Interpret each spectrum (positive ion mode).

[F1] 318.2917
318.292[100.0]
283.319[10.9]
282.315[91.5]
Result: Ion C19H41ClN+, likely [M+H]+ of C19H40ClN; structure open. Class: Organonitrogen compounds. RT 17.1 min.
Annotated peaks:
318.292: C19H41ClN+ (precursor)
282.315: C19H40N+ loss of HCl

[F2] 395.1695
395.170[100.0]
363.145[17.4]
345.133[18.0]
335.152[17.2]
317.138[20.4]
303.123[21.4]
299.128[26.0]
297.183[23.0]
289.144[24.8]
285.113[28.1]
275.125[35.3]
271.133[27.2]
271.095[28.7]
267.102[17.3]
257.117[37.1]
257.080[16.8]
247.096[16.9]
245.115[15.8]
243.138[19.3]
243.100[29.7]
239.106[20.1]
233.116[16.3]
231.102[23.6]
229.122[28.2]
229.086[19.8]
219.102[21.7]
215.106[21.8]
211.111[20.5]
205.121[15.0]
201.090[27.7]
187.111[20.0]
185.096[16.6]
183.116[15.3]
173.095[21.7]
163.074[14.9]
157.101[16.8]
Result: Ion C20H27O8+, likely [M+H]+ of C20H26O8; structure open. RT 11.1 min.
Annotated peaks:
395.170: C20H27O8+ (precursor)
345.133: C19H21O6+ loss of CH6O2
317.138: C18H21O5+ loss of C2H6O3
299.128: C18H19O4+ loss of C2H8O4
285.113: C17H17O4+
271.133: C17H19O3+
267.102: C17H15O3+
257.117: C16H17O3+
247.096: C14H15O4+
233.116: C14H17O3+
231.102: C14H15O3+
229.122: C15H17O2+
229.086: C14H13O3+
219.102: C13H15O3+
215.106: C14H15O2+
211.111: C15H15O+
205.121: C13H17O2+
201.090: C13H13O2+
187.111: C13H15O+
185.096: C13H13O+
183.116: C14H15+
173.095: C12H13O+
163.074: C10H11O2+
157.101: C12H13+

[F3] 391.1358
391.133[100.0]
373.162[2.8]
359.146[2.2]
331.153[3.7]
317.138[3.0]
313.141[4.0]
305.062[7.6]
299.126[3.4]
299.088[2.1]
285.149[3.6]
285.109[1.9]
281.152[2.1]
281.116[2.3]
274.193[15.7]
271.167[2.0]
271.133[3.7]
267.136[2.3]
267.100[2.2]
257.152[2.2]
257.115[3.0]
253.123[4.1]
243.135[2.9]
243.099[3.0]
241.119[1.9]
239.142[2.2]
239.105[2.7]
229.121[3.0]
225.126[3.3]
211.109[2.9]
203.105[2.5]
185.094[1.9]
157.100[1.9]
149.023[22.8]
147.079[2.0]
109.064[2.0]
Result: Unknown. RT 13.3 min.

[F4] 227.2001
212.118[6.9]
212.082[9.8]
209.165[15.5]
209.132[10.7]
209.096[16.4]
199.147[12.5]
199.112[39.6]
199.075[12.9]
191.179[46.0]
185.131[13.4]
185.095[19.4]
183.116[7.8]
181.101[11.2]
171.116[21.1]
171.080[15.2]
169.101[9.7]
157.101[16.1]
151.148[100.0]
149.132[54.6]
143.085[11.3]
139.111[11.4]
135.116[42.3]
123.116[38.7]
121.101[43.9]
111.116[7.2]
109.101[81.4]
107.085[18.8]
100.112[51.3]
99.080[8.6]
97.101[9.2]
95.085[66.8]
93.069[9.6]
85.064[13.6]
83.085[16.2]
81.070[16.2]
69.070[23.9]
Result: Ion C14H27O2+, likely [M+H]+ of C14H26O2; structure open. RT 16.2 min.
Annotated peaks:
191.179: C14H23+ loss of 2 H2O
151.148: C11H19+ loss of C3H8O2
149.132: C11H17+ loss of C3H10O2
139.111: C9H15O+ loss of C5H12O
123.116: C9H15+
121.101: C9H13+
111.116: C8H15+
109.101: C8H13+
107.085: C8H11+
99.080: C6H11O+
97.101: C7H13+
95.085: C7H11+
93.069: C7H9+
85.064: C5H9O+
83.085: C6H11+
81.070: C6H9+
69.070: C5H9+

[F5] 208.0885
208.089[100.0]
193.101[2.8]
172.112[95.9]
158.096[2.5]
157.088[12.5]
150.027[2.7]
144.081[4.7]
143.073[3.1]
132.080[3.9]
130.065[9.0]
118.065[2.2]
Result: Ion C12H15ClN+, likely [M+H]+ of C12H14ClN; structure open. RT 16.4 min.
Annotated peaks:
208.089: C12H15ClN+ (precursor)
172.112: C12H14N+ loss of HCl
144.081: C10H10N+ loss of C2H5Cl
132.080: C9H10N+ loss of C3H5Cl
130.065: C9H8N+ loss of C3H7Cl

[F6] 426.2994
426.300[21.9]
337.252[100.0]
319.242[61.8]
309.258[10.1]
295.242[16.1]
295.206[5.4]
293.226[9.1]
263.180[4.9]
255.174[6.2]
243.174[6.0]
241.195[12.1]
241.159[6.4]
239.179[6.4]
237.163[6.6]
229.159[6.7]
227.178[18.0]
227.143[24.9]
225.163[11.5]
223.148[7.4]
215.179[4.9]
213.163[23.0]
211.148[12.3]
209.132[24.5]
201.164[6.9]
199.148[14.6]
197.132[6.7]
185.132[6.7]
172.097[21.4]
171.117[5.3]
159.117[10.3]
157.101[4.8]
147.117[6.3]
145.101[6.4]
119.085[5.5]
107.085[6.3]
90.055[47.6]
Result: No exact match. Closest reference: Ala-DCA, CC(NC(=O)CCC(C)C1CCC2C3CCC4CC(O)CCC4(C)C3CC(O)C12C)C(=O)O ([M+H-2H2O]+ 428.3159), shifted by -2.0157 (-H2). 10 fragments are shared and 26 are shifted. That gives C27H40NO3+. The formula is firmer than the structure. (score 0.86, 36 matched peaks). RT 14.1 min.
Annotated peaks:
426.300: C27H40NO3+ (precursor)
337.252: C24H33O+ loss of C3H7NO2
319.242: C24H31+
295.242: C22H31+
295.206: C21H27O+
263.180: C20H23+
255.174: C18H23O+
243.174: C17H23O+
241.195: C18H25+
239.179: C18H23+
237.163: C18H21+
229.159: C16H21O+
227.178: C17H23+
227.143: C16H19O+
225.163: C17H21+
223.148: C17H19+
215.179: C16H23+
213.163: C16H21+
211.148: C16H19+
209.132: C16H17+
201.164: C15H21+
199.148: C15H19+
197.132: C15H17+
185.132: C14H17+
172.097: C8H14NO3+
171.117: C13H15+
159.117: C12H15+
157.101: C12H13+
147.117: C11H15+
145.101: C11H13+
119.085: C9H11+
107.085: C8H11+
90.055: C3H8NO2+

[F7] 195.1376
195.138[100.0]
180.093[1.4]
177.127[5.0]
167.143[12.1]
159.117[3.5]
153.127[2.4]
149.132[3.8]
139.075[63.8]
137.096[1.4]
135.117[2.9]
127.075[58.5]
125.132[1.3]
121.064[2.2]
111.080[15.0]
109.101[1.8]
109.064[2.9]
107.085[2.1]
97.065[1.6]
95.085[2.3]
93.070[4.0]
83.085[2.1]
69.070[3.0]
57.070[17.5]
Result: Ion formula C12H19O2+; adduct and structure open. RT 18.0 min.
Annotated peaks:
195.138: C12H19O2+ (precursor)
177.127: C12H17O+ loss of H2O
167.143: C11H19O+ loss of CO
159.117: C12H15+ loss of 2 H2O
149.132: C11H17+ loss of CH2O2
139.075: C8H11O2+ loss of C4H8
135.117: C10H15+ loss of C2H4O2
127.075: C7H11O2+ loss of C5H8
111.080: C7H11O+ loss of C5H8O
109.064: C7H9O+ loss of C5H10O
93.070: C7H9+
69.070: C5H9+
57.070: C4H9+

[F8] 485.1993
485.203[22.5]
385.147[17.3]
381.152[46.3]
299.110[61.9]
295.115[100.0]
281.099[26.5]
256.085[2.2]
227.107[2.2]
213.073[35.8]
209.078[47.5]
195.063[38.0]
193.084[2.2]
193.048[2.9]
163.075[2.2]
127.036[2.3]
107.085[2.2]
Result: Ion C21H34NaO11+, likely [M+Na]+ of C21H34O11; structure open. RT 13.8 min.
Annotated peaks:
485.203: C21H34NaO11+ (precursor)
385.147: C16H26NaO9+
381.152: C17H26NaO8+
299.110: C12H20NaO7+
295.115: C13H20NaO6+
281.099: C12H18NaO6+
213.073: C8H14NaO5+
209.078: C9H14NaO4+
195.063: C8H12NaO4+
Possible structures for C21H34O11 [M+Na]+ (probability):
COC(=O)CC(C)OC(=O)CC(C)OC(=O)CC(C)OC(=O)CC(C)OC(=O)CC(C)O (in silico): 0.23
not listed: 0.77

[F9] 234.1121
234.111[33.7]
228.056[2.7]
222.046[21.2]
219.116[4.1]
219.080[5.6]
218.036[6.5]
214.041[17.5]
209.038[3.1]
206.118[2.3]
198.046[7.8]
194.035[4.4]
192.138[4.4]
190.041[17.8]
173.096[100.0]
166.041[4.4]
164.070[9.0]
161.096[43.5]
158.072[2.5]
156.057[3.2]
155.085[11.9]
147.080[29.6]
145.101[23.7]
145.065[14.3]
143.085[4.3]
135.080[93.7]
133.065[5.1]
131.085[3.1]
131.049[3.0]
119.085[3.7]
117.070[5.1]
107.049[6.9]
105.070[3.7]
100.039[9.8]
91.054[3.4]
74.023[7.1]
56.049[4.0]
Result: Ion formula C13H16NO3+; adduct and structure open. Class: Phenol ethers. RT 13.1 min.
Annotated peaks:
234.111: C13H16NO3+ (precursor)
173.096: C12H13O+ loss of CH3NO2
164.070: C9H10NO2+ loss of C4H6O
161.096: C11H13O+ loss of C2H3NO2
155.085: C12H11+ loss of CH5NO3
147.080: C10H11O+ loss of C3H5NO2
145.101: C11H13+ loss of C2H3NO3
145.065: C10H9O+ loss of C3H7NO2
143.085: C11H11+ loss of C2H5NO3
135.080: C9H11O+ loss of C4H5NO2
133.065: C9H9O+
117.070: C9H9+
107.049: C7H7O+
100.039: C4H6NO2+
74.023: C2H4NO2+
56.049: C3H6N+

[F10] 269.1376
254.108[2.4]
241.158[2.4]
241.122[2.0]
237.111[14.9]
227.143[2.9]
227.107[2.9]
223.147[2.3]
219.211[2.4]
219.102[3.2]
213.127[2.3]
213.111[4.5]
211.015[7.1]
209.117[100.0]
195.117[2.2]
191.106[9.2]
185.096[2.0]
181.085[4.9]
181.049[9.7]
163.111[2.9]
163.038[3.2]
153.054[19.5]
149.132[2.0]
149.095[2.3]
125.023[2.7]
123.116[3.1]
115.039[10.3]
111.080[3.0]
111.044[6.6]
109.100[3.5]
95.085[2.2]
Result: Ion C14H21O5+, likely [M+H]+ of C14H20O5; structure open. RT 17.9 min.
Annotated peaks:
237.111: C13H17O4+ loss of CH4O
213.111: C11H17O4+ loss of C3H4O
209.117: C12H17O3+ loss of C2H4O2
191.106: C12H15O2+ loss of C2H6O3
181.085: C10H13O3+ loss of C4H8O2
181.049: C9H9O4+ loss of C5H12O
153.054: C8H9O3+
115.039: C5H7O3+
111.044: C6H7O2+
Possible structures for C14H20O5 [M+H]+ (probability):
methyl 5-(4,4-dimethyl-2,6-dioxocyclohexyl)-5-oxopentanoate, COC(=O)CCCC(=O)C1C(=O)CC(C)(C)CC1=O: 0.17
COC(=O)CC1CCOC(=O)C12CC(C)(C)CC2=O: 0.12
COC(=O)CCC(O)=C1C(=O)CC(C)(C)C(C)C1=O (in silico): 0.04
not listed: 0.67

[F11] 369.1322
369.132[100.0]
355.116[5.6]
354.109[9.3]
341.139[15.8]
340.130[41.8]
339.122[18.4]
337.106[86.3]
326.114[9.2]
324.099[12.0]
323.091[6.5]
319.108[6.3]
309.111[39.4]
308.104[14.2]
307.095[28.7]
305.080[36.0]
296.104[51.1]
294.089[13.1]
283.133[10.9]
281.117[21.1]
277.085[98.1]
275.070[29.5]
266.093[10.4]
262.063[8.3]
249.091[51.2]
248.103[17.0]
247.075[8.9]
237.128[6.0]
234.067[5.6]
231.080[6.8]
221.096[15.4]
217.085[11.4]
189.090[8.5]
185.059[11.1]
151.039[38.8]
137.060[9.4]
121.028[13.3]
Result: Ion C21H21O6+, likely [M+H]+ of C21H20O6; structure open. RT 15.2 min.
Annotated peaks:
369.132: C21H21O6+ (precursor)
355.116: C20H19O6+ loss of CH2
340.130: C20H20O5+•
339.122: C20H19O5+ loss of CH2O
337.106: C20H17O5+ loss of CH4O
324.099: C19H16O5+•
323.091: C19H15O5+ loss of C2H6O
309.111: C19H17O4+ loss of C2H4O2
308.104: C19H16O4+•
307.095: C19H15O4+ loss of C2H6O2
305.080: C19H13O4+ loss of C2H8O2
296.104: C18H16O4+•
294.089: C18H14O4+•
283.133: C18H19O3+ loss of C3H2O3
281.117: C18H17O3+ loss of C3H4O3
277.085: C18H13O3+ loss of C3H8O3
275.070: C18H11O3+ loss of C3H10O3
266.093: C17H14O3+•
249.091: C17H13O2+
248.103: C14H16O4+•
247.075: C17H11O2+
237.128: C17H17O+
231.080: C17H11O+
221.096: C16H13O+
217.085: C13H13O3+
189.090: C12H13O2+
185.059: C12H9O2+
151.039: C8H7O3+
137.060: C8H9O2+
121.028: C7H5O2+

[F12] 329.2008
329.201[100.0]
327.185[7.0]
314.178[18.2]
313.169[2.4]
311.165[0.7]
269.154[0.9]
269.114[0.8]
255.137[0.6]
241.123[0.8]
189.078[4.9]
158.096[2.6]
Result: Ion formula probably C23H25N2+. RT 13.9 min.
Annotated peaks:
329.201: C23H25N2+ (precursor)
314.178: C22H22N2+•
313.169: C22H21N2+ loss of CH4
158.096: C11H12N+

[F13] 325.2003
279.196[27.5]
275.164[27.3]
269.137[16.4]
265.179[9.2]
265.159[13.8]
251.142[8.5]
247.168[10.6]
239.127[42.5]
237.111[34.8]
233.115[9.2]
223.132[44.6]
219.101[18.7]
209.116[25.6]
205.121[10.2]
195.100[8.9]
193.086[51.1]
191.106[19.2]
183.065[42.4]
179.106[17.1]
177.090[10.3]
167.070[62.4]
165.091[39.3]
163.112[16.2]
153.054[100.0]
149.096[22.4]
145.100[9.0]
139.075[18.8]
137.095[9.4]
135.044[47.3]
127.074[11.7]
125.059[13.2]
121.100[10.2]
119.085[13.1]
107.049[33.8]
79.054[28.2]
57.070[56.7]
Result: Ion formula C18H29O5+; adduct and structure open. RT 17.1 min.
Annotated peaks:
275.164: C17H23O3+ loss of CH6O2
265.179: C16H25O3+ loss of C2H4O2
247.168: C16H23O2+ loss of C2H6O3
239.127: C13H19O4+ loss of C5H10O
237.111: C13H17O4+ loss of C5H12O
223.132: C13H19O3+
209.116: C12H17O3+
193.086: C11H13O3+
191.106: C12H15O2+
183.065: C9H11O4+
179.106: C11H15O2+
167.070: C9H11O3+
165.091: C10H13O2+
163.112: C11H15O+
153.054: C8H9O3+
149.096: C10H13O+
145.100: C11H13+
139.075: C8H11O2+
137.095: C9H13O+
135.044: C8H7O2+
127.074: C7H11O2+
125.059: C7H9O2+
121.100: C9H13+
119.085: C9H11+
107.049: C7H7O+
79.054: C6H7+
57.070: C4H9+

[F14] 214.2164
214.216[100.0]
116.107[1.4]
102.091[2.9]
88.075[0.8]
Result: Ion C13H28NO+, likely [M+H]+ of C13H27NO; structure open. Class: Fatty Acyls. RT 18.3 min.
Annotated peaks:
214.216: C13H28NO+ (precursor)
116.107: C6H14NO+ loss of C7H14
102.091: C5H12NO+
88.075: C4H10NO+
Possible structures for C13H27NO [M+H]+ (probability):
N-methyldodecanamide, CCCCCCCCCCCC(=O)NC: 0.12
Tridecanamide, CCCCCCCCCCCCC(N)=O: 0.06
not listed: 0.82

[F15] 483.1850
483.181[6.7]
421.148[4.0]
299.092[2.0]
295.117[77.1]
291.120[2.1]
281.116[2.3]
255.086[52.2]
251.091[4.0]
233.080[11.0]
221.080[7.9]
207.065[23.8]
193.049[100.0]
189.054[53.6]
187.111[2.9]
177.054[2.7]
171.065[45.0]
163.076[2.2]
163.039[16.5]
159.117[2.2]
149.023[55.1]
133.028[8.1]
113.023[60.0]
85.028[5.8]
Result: Ion formula probably C23H31O11+. RT 14.6 min.
Annotated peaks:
483.181: C23H31O11+ (precursor)
421.148: C21H25O9+ loss of C2H6O2
295.117: C15H19O6+
255.086: C12H15O6+
251.091: C13H15O5+
233.080: C13H13O4+
221.080: C12H13O4+
207.065: C11H11O4+
193.049: C10H9O4+
189.054: C11H9O3+
171.065: C8H11O4+
163.039: C9H7O3+
149.023: C8H5O3+
133.028: C8H5O2+
113.023: C5H5O3+
85.028: C4H5O2+

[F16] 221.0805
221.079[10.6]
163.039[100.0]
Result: Ion formula C12H13O4+; adduct and structure open. RT 12.1 min.
Annotated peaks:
221.079: C12H13O4+ (precursor)
163.039: C9H7O3+ loss of C3H6O

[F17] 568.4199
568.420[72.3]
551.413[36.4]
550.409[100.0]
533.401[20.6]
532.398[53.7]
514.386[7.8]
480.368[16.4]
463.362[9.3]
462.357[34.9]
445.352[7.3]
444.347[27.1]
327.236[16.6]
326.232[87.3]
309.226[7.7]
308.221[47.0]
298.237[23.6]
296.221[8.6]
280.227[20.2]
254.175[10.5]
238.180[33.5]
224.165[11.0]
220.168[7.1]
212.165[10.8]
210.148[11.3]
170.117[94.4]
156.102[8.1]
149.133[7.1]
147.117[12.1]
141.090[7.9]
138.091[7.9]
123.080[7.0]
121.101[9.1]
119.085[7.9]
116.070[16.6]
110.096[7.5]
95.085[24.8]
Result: Ion formula C32H58NO7+; adduct and structure open. RT 12.9 min.
Annotated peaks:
568.420: C32H58NO7+ (precursor)
550.409: C32H56NO6+ loss of H2O
532.398: C32H54NO5+ loss of 2 H2O
480.368: C28H50NO5+ loss of C4H8O2
462.357: C28H48NO4+
326.232: C18H32NO4+
308.221: C18H30NO3+
298.237: C17H32NO3+
296.221: C17H30NO3+
280.227: C17H30NO2+
254.175: C14H24NO3+
238.180: C14H24NO2+
224.165: C13H22NO2+
212.165: C12H22NO2+
210.148: C12H20NO2+
170.117: C9H16NO2+
156.102: C8H14NO2+
149.133: C11H17+
147.117: C11H15+
141.090: C8H13O2+
138.091: C8H12NO+
123.080: C8H11O+
121.101: C9H13+
119.085: C9H11+
116.070: C5H10NO2+
110.096: C7H12N+
95.085: C7H11+

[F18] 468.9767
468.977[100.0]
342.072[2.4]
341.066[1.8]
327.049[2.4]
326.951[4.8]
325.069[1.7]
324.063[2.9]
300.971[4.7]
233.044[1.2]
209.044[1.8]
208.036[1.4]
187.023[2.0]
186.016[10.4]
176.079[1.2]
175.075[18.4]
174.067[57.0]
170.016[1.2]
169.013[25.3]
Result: Not annotated. RT 13.1 min.

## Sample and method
Source given for the study: environmental samples
Acquired on: Q Exactive
Preparation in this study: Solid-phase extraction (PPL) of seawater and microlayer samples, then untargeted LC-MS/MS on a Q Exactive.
Setting: seaspray mesocosm
Material: dissolved organic matter
Extract: solid-phase extraction (PPL)
Data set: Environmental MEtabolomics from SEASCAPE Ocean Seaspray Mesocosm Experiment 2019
